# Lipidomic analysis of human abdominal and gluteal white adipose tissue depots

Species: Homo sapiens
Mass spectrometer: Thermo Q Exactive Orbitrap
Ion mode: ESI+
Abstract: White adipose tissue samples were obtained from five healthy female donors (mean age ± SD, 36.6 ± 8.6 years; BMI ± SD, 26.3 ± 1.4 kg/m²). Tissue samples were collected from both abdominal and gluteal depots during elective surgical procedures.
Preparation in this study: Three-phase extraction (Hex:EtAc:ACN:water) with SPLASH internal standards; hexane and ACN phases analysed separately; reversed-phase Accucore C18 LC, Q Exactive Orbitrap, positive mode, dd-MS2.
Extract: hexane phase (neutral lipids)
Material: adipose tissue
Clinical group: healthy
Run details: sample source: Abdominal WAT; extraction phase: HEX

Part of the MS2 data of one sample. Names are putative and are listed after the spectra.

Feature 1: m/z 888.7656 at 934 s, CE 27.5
601.5195 (630), 591.4985 (446), 589.4821 (472), 575.5032 (500), 573.4887 (361, C37H65O4+), 261.2216 (406, C18H29O+), 149.1327 (286, C11H17+), 135.1170 (538), 123.1172 (406), 121.1015 (606), 109.1016 (638, C8H13+), 97.1018 (421, C7H13+), 95.0861 (999, C7H11+), 93.0704 (259, C7H9+), 83.0862 (540, C6H11+), 81.0706 (882, C6H9+), 69.0707 (411, C5H9+), 67.0551 (557, C5H7+)
Feature 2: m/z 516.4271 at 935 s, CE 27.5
355.2846 (999, C21H39O4+), 327.2534 (541, C19H35O4+), 226.9520 (64), 173.1539 (73, C10H21O2+), 158.9644 (123), 155.1433 (196, C10H19O+), 145.1225 (214, C8H17O2+), 143.0163 (62), 127.1121 (698, C8H15O+), 109.1017 (157, C8H13+), 107.9674 (89), 96.9653 (122), 95.0862 (115, C7H11+), 90.9773 (103), 85.1018 (74, C6H13+), 81.0705 (75, C6H9+), 71.0863 (147, C5H11+), 57.0708 (620, C4H9+)
Feature 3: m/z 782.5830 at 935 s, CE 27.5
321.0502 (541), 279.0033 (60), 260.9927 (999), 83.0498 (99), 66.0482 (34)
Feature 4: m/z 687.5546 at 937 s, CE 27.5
687.5540 (999, C41H76NaO6+ (precursor)), 599.5014 (113), 577.5201 (215), 431.3140 (192, C25H44NaO4+), 409.3320 (233), 405.2980 (97, C23H42NaO4+), 383.3159 (196), 135.1171 (48), 109.1017 (74, C8H13+), 97.1018 (65, C7H13+), 96.9636 (91), 95.0861 (94, C7H11+), 83.0863 (70, C6H11+), 81.0705 (54, C6H9+), 71.0864 (84, C5H11+), 71.0499 (91, C4H7O+), 69.0707 (63, C5H9+), 57.0708 (97, C4H9+)
Feature 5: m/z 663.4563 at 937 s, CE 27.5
611.3865 (66), 607.3906 (63), 555.3242 (132), 551.3293 (336, C34H48O4P+), 495.2667 (999, C30H40O4P+), 439.2039 (285, C26H32O4P+), 383.1415 (48, C22H24O4P+), 57.0707 (34), 55.0296 (45)
Feature 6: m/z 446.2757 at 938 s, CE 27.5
429.2479 (175), 339.1804 (99), 289.2011 (101), 283.1910 (192, C16H27O4+), 271.1906 (135), 229.1436 (694, C12H21O4+), 211.1331 (618, C12H19O3+), 201.1123 (636, C10H17O4+), 183.1017 (366, C10H15O3+), 171.1019 (230, C9H15O3+), 147.0654 (798, C6H11O4+), 141.0913 (129, C8H13O2+), 129.0549 (999, C6H9O3+), 111.0445 (460, C6H7O2+), 101.0602 (216, C5H9O2+), 83.0862 (501, C6H11+), 71.0499 (165, C4H7O+), 55.0550 (167, C4H7+)
Feature 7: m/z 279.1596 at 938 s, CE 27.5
209.0811 (208, C11H13O4+ loss of C5H10), 191.0706 (144, C11H11O3+ loss of C5H12O), 167.0341 (76, C8H7O4+), 149.0236 (999, C8H5O3+), 107.0861 (32), 101.0603 (57, C5H9O2+), 95.0861 (52, C7H11+), 87.0447 (44, C4H7O2+), 81.0706 (42, C6H9+), 80.9485 (125), 71.0862 (37), 67.0550 (31), 57.0707 (158, C4H9+)
Feature 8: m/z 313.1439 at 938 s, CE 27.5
209.0810 (63, C11H13O4+), 191.0705 (53, C11H11O3+), 149.0236 (273, C8H5O3+), 95.0861 (45, C7H11+), 91.0548 (999, C7H7+), 85.1018 (31), 81.0706 (44, C6H9+), 71.0863 (46, C5H11+), 59.0500 (46, C3H7O+), 57.0707 (68, C4H9+)
Feature 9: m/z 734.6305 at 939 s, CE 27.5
489.3946 (497, C31H53O4+), 461.3634 (810, C29H49O4+), 439.3792 (517, C27H51O4+), 437.3630 (460, C27H49O4+), 135.1171 (566), 123.1172 (420), 121.1015 (415), 109.1017 (739, C8H13+), 107.0860 (393, C8H11+), 97.1018 (347, C7H13+), 95.0861 (999, C7H11+), 85.1019 (400, C6H13+), 83.0862 (566, C6H11+), 81.0706 (949, C6H9+), 71.0863 (684, C5H11+), 69.0707 (409, C5H9+), 67.0551 (691, C5H7+), 57.0708 (746, C4H9+)
Feature 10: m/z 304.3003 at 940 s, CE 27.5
304.3003 (999, C21H38N+ (precursor)), 212.2376 (217, C14H30N+ loss of C7H8), 182.1179 (132), 111.1173 (15, C8H15+), 107.9672 (10), 96.9632 (12), 91.0548 (258, C7H7+), 90.9773 (10), 82.9456 (28), 66.0567 (17), 66.0547 (16), 59.0500 (10), 58.0660 (84, C3H8N+)
Feature 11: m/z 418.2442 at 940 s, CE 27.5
401.2173 (80, C20H33O8+ loss of NH3), 329.1608 (55, C16H25O7+ loss of C4H11NO), 261.1700 (35), 255.1595 (64, C14H23O4+), 201.1124 (999, C10H17O4+), 183.1019 (281, C10H15O3+), 171.1021 (74, C9H15O3+), 164.9206 (32), 147.0654 (313, C6H11O4+), 129.0549 (420, C6H9O3+), 111.0445 (140, C6H7O2+), 101.0603 (68, C5H9O2+), 96.9653 (70), 80.9486 (57), 55.0550 (51, C4H7+)
Feature 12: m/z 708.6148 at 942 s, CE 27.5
603.5355 (496, C39H71O4+), 551.3295 (551), 495.2664 (748), 435.3480 (456, C27H47O4+), 411.3474 (983, C25H47O4+), 409.3315 (410), 407.3161 (999, C25H43O4+), 135.1171 (282), 123.1171 (327), 109.1016 (553, C8H13+), 95.0861 (787, C7H11+), 89.0603 (292), 83.0862 (420, C6H11+), 81.0705 (702, C6H9+), 71.0863 (451, C5H11+), 71.0498 (459, C4H7O+), 67.0550 (397, C5H7+), 57.0707 (396, C4H9+)

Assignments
1 (888.7656): Best ion formula, uncertain: C55H102NO7+.
2 (516.4271): Likely formula C29H54O6 ([M+NH4]+, ion C29H58NO6+). Class: Glycerolipids.
3 (782.5830): Unassigned.
4 (687.5546): Likely formula C41H76O6 ([M+Na]+, ion C41H76NaO6+). Class: Glycerolipids.
5 (663.4563): [M+H]+, C42H63O4P, CC(C)(C)c1ccc(OP(=O)(Oc2ccc(C(C)(C)C)cc2C(C)(C)C)Oc2ccc(C(C)(C)C)cc2C(C)(C)C)c(C(C)(C)C)c1, Tris(2,4-di-tert-butylphenyl)phosphate [level 2]. Class: Organic phosphoric acids and derivatives.
6 (446.2757): Likely formula C22H36O8 ([M+NH4]+, ion C22H40NO8+).
Chance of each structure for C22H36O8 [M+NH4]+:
O=C1CCCCC(=O)OCCCCOC(=O)CCCCC(=O)OCCCCCCO1 (in silico): 9%
CC1(C)COC(=O)CCCCC(=O)OCC(C)(C)COC(=O)CCCCC(=O)OC1: 4%
O=C1CCCCCCC(=O)OCCCCOC(=O)CCCCC(=O)OCCCCO1 (in silico): 3%
not listed: 84%
7 (279.1596): Likely formula C16H22O4 ([M+H]+, ion C16H23O4+). Class: Benzene and substituted derivatives.
Chance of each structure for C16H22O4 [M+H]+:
2-O-pentan-2-yl 1-O-propyl benzene-1,2-dicarboxylate, CCCOC(=O)c1ccccc1C(=O)OC(C)CCC: 6%
Dibutyl phthalate, CCCCOC(=O)c1ccccc1C(=O)OCCCC: 4%
Diisobutyl phthalate, CC(C)COC(=O)c1ccccc1C(=O)OCC(C)C: 3%
not listed: 87%
8 (313.1439): Benzyl butyl phthalate, CCCCOC(=O)c1ccccc1C(=O)OCc1ccccc1 or a close isomer (C19H20O4, [M+H]+). Class: Benzene and substituted derivatives.
Chance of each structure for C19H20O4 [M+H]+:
Benzyl butyl phthalate, CCCCOC(=O)c1ccccc1C(=O)OCc1ccccc1: 90%
not listed: 10%
9 (734.6305): Level 3: TG 42:3 | C45H80O6 | [M+NH4]+.
10 (304.3003): Benzododecinium, CCCCCCCCCCCC[N+](C)(C)Cc1ccccc1 or a close isomer (C21H38N, [M]+). Class: Benzene and substituted derivatives.
Chance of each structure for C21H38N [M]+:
Benzododecinium, CCCCCCCCCCCC[N+](C)(C)Cc1ccccc1: 99%
not listed: 1%
11 (418.2442): The ion is C20H36NO8+.
12 (708.6148): triacylglycerol; TG 40:2; C43H78O6; [M+NH4]+.
